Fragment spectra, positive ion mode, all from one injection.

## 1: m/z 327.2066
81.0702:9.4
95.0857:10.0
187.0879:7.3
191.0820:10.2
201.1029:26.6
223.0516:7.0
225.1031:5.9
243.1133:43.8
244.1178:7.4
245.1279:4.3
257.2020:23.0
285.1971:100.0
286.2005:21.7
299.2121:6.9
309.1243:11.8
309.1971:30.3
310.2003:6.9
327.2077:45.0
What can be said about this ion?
Likely formula C20H26N2O2 ([M+H]+, ion C20H27N2O2+). tR 18.5 min.

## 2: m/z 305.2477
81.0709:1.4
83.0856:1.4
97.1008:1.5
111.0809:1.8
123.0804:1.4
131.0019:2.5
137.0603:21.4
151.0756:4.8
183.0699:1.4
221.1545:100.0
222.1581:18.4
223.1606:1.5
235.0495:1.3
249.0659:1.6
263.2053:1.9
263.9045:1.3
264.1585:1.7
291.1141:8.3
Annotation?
Fragment formulas: 221.1545 C14H21O2+, 137.0603 C8H9O2+. Composition C20H33O2+; not identified further. tR 18.2 min.

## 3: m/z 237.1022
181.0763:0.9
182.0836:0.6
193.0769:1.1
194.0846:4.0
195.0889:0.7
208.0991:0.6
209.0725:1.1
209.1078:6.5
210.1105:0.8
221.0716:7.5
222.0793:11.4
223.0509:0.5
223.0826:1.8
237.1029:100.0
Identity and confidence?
Peaks explained: 221.0716 C14H9N2O+, 209.1078 C14H13N2+, 193.0769 C13H9N2+, 181.0763 C12H9N2+. Likely formula C15H12N2O ([M+H]+, ion C15H13N2O+). tR 18.2 min.

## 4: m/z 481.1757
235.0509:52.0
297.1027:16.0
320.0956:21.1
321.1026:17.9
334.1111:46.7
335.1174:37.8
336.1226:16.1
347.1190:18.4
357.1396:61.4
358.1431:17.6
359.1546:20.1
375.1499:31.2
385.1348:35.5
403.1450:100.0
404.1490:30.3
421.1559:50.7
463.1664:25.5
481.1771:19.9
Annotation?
Assigned ions: 421.1559 C27H21N2O3+, 403.1450 C27H19N2O2+, 385.1348 C27H17N2O+, 375.1499 C26H19N2O+, 357.1396 C26H17N2+, 335.1174 C23H15N2O+. Formula C29H24N2O5 ([M+H]+), rings plus double bonds: 19. No structure assigned. tR 18.8 min.

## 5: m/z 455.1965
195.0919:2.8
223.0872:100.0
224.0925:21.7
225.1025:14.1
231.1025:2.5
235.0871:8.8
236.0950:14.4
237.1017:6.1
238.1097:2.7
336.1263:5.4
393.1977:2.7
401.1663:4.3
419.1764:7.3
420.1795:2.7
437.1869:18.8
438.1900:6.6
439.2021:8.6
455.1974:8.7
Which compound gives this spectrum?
Composition C28H27N2O4+; not identified further. Another ion of the same compound would help confirm this. tR 18.2 min.

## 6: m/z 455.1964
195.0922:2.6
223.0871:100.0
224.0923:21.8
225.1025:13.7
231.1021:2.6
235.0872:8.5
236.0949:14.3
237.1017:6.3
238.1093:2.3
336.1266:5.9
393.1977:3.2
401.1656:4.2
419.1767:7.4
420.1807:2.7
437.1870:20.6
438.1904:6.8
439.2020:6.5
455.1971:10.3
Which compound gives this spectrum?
Composition C28H27N2O4+; not identified further. Another ion of the same compound would help confirm this. tR 18.2 min.

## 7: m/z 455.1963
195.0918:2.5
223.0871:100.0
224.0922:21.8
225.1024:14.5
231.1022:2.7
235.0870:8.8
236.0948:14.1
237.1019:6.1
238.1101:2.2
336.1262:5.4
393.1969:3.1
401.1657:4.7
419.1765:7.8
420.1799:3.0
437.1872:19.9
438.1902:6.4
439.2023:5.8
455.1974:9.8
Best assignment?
Composition C28H27N2O4+; not identified further. Another ion of the same compound would help confirm this. tR 18.3 min.

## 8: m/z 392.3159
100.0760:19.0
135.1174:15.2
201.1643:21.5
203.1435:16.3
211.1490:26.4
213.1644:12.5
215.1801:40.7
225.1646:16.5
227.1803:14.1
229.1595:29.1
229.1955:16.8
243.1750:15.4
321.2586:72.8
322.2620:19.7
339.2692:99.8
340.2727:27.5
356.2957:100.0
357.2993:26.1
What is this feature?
Main product ions: 356.2957 C24H38NO+, 339.2692 C24H35O+, 321.2586 C24H33+. Composition C24H42NO3+; not identified further. Likely class: Steroids and steroid derivatives. tR 18.5 min.

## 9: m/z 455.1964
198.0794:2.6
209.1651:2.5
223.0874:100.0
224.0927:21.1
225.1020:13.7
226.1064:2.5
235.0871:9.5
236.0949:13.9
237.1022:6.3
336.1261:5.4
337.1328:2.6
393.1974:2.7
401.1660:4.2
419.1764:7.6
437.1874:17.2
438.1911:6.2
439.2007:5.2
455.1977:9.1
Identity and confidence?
Peaks explained: 437.1874 C28H25N2O3+, 225.1020 C14H13N2O+, 223.0874 C14H11N2O+. Ion C28H27N2O4+; neutral C28H26N2O4, RDBE 17; structure open. tR 18.3 min.

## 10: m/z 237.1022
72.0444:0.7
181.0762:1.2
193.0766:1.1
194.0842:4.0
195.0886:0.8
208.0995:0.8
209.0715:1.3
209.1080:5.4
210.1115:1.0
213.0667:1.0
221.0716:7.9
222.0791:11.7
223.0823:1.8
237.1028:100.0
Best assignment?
Fragment formulas: 221.0716 C14H9N2O+, 209.1080 C14H13N2+, 209.0715 C13H9N2O+. Likely formula C15H12N2O ([M+H]+, ion C15H13N2O+). tR 18.1 min.

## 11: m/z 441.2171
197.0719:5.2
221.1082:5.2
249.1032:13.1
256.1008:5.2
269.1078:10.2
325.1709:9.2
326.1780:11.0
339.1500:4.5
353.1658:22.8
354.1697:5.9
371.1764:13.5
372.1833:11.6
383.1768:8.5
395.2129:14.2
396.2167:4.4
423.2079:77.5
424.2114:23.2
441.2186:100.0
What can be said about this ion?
Assigned ions: 423.2079 C28H27N2O2+, 395.2129 C27H27N2O+, 371.1764 C24H23N2O2+, 353.1658 C24H21N2O+. Tentative composition C28H29N2O3+. tR 18.7 min.

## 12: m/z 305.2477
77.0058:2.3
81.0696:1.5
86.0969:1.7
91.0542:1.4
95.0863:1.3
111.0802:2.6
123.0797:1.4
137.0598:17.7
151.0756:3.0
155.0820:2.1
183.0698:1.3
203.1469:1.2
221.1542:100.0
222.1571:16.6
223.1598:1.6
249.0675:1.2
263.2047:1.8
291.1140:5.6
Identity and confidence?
Composition C20H33O2+; not identified further. tR 18.2 min.

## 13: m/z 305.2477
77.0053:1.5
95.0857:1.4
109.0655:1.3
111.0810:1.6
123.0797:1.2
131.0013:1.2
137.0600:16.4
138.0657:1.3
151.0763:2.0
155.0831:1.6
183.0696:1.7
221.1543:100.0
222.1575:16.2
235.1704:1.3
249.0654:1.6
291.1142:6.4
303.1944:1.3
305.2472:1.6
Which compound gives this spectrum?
Fragment formulas: 221.1543 C14H21O2+, 137.0600 C8H9O2+. Composition C20H33O2+; not identified further. tR 18.2 min.

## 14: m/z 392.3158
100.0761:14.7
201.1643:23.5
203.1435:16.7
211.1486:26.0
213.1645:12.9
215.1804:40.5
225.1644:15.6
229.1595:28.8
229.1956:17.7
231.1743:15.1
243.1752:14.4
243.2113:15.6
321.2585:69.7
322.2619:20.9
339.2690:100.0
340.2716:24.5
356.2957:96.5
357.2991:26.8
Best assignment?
Fragments: 356.2957 C24H38NO+, 339.2690 C24H35O+, 321.2585 C24H33+, 215.1804 C16H23+. Composition C24H42NO3+; not identified further. Likely class: Steroids and steroid derivatives. tR 18.4 min.

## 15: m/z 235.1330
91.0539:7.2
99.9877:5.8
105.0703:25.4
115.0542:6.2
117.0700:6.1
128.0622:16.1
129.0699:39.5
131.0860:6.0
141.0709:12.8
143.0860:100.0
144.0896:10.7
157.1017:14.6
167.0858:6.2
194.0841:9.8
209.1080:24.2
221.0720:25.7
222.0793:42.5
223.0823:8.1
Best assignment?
Fragment formulas: 157.1017 C12H13+, 143.0860 C11H11+, 141.0709 C11H9+, 129.0699 C10H9+, 105.0703 C8H9+, 91.0539 C7H7+. Likely formula C14H18O3 ([M+H]+, ion C14H19O3+). tR 18.3 min.

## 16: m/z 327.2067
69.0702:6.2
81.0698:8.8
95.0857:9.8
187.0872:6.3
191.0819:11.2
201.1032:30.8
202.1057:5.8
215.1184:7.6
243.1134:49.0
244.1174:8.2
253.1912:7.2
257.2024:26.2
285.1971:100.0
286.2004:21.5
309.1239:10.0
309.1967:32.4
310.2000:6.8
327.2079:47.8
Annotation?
Fragments: 309.1967 C20H25N2O+, 285.1971 C18H25N2O+, 243.1134 C14H15N2O2+. Likely formula C20H26N2O2 ([M+H]+, ion C20H27N2O2+). tR 18.5 min.

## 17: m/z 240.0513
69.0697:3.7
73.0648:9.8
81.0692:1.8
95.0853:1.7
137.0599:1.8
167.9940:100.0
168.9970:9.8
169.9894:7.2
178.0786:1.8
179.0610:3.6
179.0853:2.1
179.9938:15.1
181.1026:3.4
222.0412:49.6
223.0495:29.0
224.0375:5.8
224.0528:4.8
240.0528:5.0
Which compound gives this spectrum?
Fragment formulas: 222.0412 C11H12NS2+, 167.9940 C7H6NS2+. Likely formula C11H13NOS2 ([M+H]+, ion C11H14NOS2+). Likely class: Benzothiazoles. tR 18.6 min.
Chance of each structure for C11H13NOS2 [M+H]+: 0.23 3-(1,3-benzothiazol-2-ylsulfanyl)butan-2-ol, CC(O)C(C)Sc1nc2ccccc2s1 | 0.16 1-(1,3-benzothiazol-2-ylsulfanyl)butan-2-ol, CCC(O)CSc1nc2ccccc2s1 | 0.05 4-(1,3-benzothiazol-2-ylsulfanyl)butan-2-ol, CC(O)CCSc1nc2ccccc2s1 | 0.56 not listed

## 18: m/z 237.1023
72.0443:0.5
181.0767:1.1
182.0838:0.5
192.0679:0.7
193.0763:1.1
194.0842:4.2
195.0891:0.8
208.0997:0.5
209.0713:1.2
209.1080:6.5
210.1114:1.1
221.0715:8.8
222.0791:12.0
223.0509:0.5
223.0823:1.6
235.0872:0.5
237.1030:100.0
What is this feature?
Assigned ions: 209.1080 C14H13N2+, 193.0763 C13H9N2+, 181.0767 C12H9N2+. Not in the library, but it fragments like Pyocyanin (Cn1c2cccc(=O)c-2nc2ccccc21) offset by +26.0157 = +C2H2. Ion C15H13N2O+, neutral C15H12N2O. The link is tentative. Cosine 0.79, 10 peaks. tR 18.2 min.

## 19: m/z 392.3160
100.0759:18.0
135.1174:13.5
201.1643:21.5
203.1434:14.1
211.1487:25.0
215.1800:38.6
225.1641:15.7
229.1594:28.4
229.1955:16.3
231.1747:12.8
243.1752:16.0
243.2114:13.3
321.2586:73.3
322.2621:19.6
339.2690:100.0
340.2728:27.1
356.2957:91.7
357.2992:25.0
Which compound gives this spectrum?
Fragment formulas: 356.2957 C24H38NO+, 339.2690 C24H35O+, 321.2586 C24H33+, 215.1800 C16H23+, 211.1487 C16H19+, 201.1643 C15H21+. Composition C24H42NO3+; not identified further. Likely class: Steroids and steroid derivatives. tR 18.5 min.

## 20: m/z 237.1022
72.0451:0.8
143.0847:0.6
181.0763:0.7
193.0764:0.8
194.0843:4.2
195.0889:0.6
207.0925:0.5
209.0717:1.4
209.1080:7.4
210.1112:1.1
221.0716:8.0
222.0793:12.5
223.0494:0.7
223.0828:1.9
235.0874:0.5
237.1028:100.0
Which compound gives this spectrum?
Fragment formulas: 221.0716 C14H9N2O+, 209.1080 C14H13N2+, 209.0717 C13H9N2O+. Likely formula C15H12N2O ([M+H]+, ion C15H13N2O+). tR 18.2 min.

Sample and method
Organism: Pseudomonas aurantiaca
Instrument: maXis
Preparation in this study: Cultures grown in DMBgly, KsB, MM9 or R4 media; extracts analysed by LC-MS/MS on a maXis qTOF.
Sample: medium: KsB; strain: PB-St2
Title: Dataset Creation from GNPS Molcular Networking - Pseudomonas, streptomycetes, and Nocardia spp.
